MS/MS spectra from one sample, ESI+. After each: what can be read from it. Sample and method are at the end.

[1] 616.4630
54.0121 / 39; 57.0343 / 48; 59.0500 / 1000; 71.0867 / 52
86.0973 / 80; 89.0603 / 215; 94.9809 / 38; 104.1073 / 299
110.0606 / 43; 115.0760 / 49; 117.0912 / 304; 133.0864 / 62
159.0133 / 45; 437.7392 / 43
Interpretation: Ion formula C30H66NO11+; adduct and structure open. Likely class: Organooxygen compounds. Estimated probability 0.96. Retention time: 792 s.
Annotated peaks: 159.0133 C2H7O8+ | 133.0864 C6H13O3+ | 117.0912 C6H13O2+ | 115.0760 C6H11O2+ | 89.0603 C4H9O2+ | 71.0867 C5H11+ | 59.0500 C3H7O+ | 57.0343 C3H5O+

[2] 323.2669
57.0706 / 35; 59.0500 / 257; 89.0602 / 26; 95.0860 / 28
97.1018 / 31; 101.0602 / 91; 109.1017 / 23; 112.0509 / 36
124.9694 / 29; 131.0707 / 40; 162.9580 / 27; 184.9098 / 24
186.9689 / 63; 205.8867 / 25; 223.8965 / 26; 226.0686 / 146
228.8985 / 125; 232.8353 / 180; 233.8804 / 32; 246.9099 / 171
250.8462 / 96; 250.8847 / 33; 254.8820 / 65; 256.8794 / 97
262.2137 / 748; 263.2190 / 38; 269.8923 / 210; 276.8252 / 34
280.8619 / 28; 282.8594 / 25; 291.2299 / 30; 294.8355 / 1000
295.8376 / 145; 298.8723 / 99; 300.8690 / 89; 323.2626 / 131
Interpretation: Not annotated. Retention time: 830 s.

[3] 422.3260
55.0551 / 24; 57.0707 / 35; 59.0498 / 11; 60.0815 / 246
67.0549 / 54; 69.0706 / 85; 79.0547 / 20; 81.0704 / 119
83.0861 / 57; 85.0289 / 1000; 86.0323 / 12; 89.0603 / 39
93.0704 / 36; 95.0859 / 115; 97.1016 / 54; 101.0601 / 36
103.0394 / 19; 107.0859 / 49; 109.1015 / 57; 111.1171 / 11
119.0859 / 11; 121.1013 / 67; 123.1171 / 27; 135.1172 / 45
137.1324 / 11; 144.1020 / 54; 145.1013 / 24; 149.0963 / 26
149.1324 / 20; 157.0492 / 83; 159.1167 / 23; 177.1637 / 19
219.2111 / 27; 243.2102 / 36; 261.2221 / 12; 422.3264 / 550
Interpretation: Ion formula C25H44NO4+; adduct and structure open. Likely class: Fatty Acyls. Estimated probability 1.00. Retention time: 837 s.
Annotated peaks: 422.3264 C25H44NO4+ precursor | 157.0492 C7H9O4+ | 144.1020 C7H14NO2+ | 135.1172 C10H15+ | 121.1013 C9H13+ | 109.1015 C8H13+ | 107.0859 C8H11+ | 97.1016 C7H13+ | 95.0859 C7H11+ | 85.0289 C4H5O2+ | 83.0861 C6H11+ | 81.0704 C6H9+ | 69.0706 C5H9+ | 67.0549 C5H7+ | 60.0815 C3H10N+

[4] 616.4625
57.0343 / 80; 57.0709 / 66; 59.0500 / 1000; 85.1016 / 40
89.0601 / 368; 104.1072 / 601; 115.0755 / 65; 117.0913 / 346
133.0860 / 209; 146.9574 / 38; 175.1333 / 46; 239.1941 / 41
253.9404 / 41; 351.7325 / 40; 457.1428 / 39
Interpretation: Ion formula C30H66NO11+; adduct and structure open. Estimated probability 0.96. Retention time: 874 s.
Annotated peaks: 175.1333 C9H19O3+ | 133.0860 C6H13O3+ | 117.0913 C6H13O2+ | 115.0755 C6H11O2+ | 89.0601 C4H9O2+ | 85.1016 C6H13+ | 59.0500 C3H7O+ | 57.0709 C4H9+ | 57.0343 C3H5O+

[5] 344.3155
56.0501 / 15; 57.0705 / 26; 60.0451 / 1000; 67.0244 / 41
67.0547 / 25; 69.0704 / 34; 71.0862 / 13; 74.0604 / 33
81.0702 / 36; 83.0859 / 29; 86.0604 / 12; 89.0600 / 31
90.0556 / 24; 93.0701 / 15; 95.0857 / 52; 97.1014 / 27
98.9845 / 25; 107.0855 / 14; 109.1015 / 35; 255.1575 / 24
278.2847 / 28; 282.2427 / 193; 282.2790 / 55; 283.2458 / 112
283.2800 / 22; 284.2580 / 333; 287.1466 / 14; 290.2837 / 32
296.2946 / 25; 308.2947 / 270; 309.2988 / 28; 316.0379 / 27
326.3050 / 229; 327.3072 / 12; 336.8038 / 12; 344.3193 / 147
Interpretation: C20H42NO3+; most likely C20H41NO3 as [M+H]+. No structure assigned. Estimated probability 0.99. Retention time: 938 s.
Chance of each structure for C20H41NO3 [M+H]+: CC(O)CCCCCCCCCCCCC1CCC(O)C(CO)N1 (in silico) 0.08 | 4-(hydroxymethyl)-2-methyl-6-tetradecyl-1,3-oxazinan-5-ol, CCCCCCCCCCCCCCC1OC(C)NC(CO)C1O 0.05 | other 0.87
Annotated peaks: 344.3193 C20H42NO3+ precursor | 282.2427 C17H32NO2+ loss of C3H10O | 95.0857 C7H11+ | 60.0451 C2H6NO+

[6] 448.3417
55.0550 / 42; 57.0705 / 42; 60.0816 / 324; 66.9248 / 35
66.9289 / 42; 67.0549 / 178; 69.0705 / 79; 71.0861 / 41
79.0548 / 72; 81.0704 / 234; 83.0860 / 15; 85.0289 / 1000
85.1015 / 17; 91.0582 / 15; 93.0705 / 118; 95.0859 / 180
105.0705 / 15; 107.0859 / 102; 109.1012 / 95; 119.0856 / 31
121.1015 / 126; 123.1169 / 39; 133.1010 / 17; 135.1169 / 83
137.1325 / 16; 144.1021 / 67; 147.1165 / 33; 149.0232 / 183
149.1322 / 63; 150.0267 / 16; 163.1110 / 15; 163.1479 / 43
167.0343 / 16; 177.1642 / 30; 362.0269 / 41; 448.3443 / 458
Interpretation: CAR 20:4, C27H45NO4, [M+H]+ (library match). Belongs to acylcarnitine. Retention time: 941 s.
Annotated peaks: 448.3443 C27H46NO4+ precursor | 177.1642 C13H21+ | 163.1479 C12H19+ | 149.1322 C11H17+ | 147.1165 C11H15+ | 144.1021 C7H14NO2+ | 135.1169 C10H15+ | 133.1010 C10H13+ | 123.1169 C9H15+ | 121.1015 C9H13+ | 119.0856 C9H11+ | 109.1012 C8H13+ | 107.0859 C8H11+ | 105.0705 C8H9+ | 95.0859 C7H11+ | 93.0705 C7H9+ | 85.0289 C4H5O2+ | 83.0860 C6H11+ | 81.0704 C6H9+ | 79.0548 C6H7+ | 69.0705 C5H9+ | 67.0549 C5H7+ | 60.0816 C3H10N+ | 57.0705 C4H9+ | 55.0550 C4H7+

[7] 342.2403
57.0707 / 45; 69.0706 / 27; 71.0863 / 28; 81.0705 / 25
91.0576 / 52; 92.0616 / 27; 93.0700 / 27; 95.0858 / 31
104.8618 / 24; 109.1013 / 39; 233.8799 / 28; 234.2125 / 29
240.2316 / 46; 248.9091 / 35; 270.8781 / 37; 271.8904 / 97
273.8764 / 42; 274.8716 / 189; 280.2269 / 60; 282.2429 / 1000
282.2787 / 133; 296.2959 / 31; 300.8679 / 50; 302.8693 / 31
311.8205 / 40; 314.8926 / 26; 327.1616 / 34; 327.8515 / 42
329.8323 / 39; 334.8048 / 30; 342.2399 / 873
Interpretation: No annotation. Retention time: 957 s.

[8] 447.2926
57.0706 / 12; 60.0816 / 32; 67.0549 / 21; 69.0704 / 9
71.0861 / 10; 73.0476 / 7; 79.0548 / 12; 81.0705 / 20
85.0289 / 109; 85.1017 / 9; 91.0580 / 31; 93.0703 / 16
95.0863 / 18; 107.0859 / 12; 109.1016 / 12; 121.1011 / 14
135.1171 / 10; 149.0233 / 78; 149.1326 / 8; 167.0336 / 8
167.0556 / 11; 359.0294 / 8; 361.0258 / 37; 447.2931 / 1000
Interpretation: PPG (7), CC(O)COC(C)COC(C)COC(C)COC(C)COC(C)COC(C)CO; C21H44O8, [M+Na]+. No standard was run. Likely class: Organooxygen compounds. Another ion of the same compound would help confirm this. Estimated probability 0.92. Retention time: 966 s.
Annotated peaks: 447.2931 C21H44NaO8+ precursor | 167.0556 C5H11O6+ | 149.1326 C11H17+ | 135.1171 C10H15+ | 121.1011 C9H13+ | 109.1016 C8H13+ | 107.0859 C8H11+ | 95.0863 C7H11+ | 93.0703 C7H9+ | 85.1017 C6H13+ | 85.0289 C4H5O2+ | 81.0705 C6H9+ | 79.0548 C6H7+ | 71.0861 C5H11+ | 69.0704 C5H9+ | 67.0549 C5H7+ | 57.0706 C4H9+

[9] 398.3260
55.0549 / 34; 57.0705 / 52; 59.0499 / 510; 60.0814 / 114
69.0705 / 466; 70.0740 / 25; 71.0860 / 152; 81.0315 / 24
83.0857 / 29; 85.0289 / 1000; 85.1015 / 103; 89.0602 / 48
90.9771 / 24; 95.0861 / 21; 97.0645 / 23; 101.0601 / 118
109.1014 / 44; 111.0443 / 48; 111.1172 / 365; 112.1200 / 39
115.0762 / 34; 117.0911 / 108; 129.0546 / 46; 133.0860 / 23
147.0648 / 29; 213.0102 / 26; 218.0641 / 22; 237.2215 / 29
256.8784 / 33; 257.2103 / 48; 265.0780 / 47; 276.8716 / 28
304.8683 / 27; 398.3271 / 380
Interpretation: Ion formula C23H44NO4+; adduct and structure open. Likely class: Fatty Acyls. Estimated probability 1.00. Retention time: 993 s.
Annotated peaks: 398.3271 C23H44NO4+ precursor | 129.0546 C6H9O3+ | 117.0911 C6H13O2+ | 111.1172 C8H15+ | 111.0443 C6H7O2+ | 109.1014 C8H13+ | 101.0601 C5H9O2+ | 85.1015 C6H13+ | 85.0289 C4H5O2+ | 71.0860 C5H11+ | 69.0705 C5H9+ | 60.0814 C3H10N+ | 59.0499 C3H7O+ | 57.0705 C4H9+

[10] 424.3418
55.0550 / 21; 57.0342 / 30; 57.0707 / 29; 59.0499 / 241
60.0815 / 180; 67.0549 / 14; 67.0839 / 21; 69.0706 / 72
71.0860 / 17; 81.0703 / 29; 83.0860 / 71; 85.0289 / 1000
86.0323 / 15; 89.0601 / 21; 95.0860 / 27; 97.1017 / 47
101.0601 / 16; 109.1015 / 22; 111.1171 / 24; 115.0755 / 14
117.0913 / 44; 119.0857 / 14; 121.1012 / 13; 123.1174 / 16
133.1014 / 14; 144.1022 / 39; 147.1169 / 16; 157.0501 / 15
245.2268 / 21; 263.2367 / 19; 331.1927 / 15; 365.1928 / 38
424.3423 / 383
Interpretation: Ion formula C25H46NO4+; adduct and structure open. Estimated probability 0.99. Retention time: 1008 s.
Annotated peaks: 424.3423 C25H46NO4+ precursor | 117.0913 C6H13O2+ | 97.1017 C7H13+ | 85.0289 C4H5O2+ | 83.0860 C6H11+ | 69.0706 C5H9+ | 60.0815 C3H10N+ | 59.0499 C3H7O+

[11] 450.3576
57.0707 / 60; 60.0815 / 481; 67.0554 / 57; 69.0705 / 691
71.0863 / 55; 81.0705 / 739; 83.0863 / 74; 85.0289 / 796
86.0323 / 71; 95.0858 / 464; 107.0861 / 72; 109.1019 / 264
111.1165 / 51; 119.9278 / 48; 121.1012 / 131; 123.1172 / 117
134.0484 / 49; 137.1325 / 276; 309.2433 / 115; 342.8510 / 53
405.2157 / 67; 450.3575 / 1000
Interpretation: Ion formula C27H48NO4+; adduct and structure open. Estimated probability 0.99. Retention time: 1022 s.
Annotated peaks: 450.3575 C27H48NO4+ precursor | 309.2433 C19H33O3+ | 137.1325 C10H17+ | 123.1172 C9H15+ | 121.1012 C9H13+ | 111.1165 C8H15+ | 109.1019 C8H13+ | 107.0861 C8H11+ | 95.0858 C7H11+ | 85.0289 C4H5O2+ | 83.0863 C6H11+ | 81.0705 C6H9+ | 71.0863 C5H11+ | 69.0705 C5H9+ | 67.0554 C5H7+ | 60.0815 C3H10N+ | 57.0707 C4H9+

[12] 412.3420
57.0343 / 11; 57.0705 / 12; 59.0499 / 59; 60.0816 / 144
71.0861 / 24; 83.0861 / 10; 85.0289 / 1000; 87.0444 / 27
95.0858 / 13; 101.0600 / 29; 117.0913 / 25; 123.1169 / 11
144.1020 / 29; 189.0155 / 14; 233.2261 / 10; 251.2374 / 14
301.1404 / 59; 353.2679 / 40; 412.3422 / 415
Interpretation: acylcarnitine; CAR 17:1; C24H45NO4; [M+H]+. Double-bond position and branching are not determined. Retention time: 1030 s.
Annotated peaks: 412.3422 C24H46NO4+ precursor | 85.0289 C4H5O2+ | 60.0816 C3H10N+ | 59.0499 C3H7O+

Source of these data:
Species: Vulcanidas insolatus
MS platform: Q Exactive
Preparation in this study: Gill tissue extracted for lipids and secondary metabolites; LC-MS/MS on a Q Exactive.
Sample metadata: material: gill tissue
Title: Bathymodiolus comp
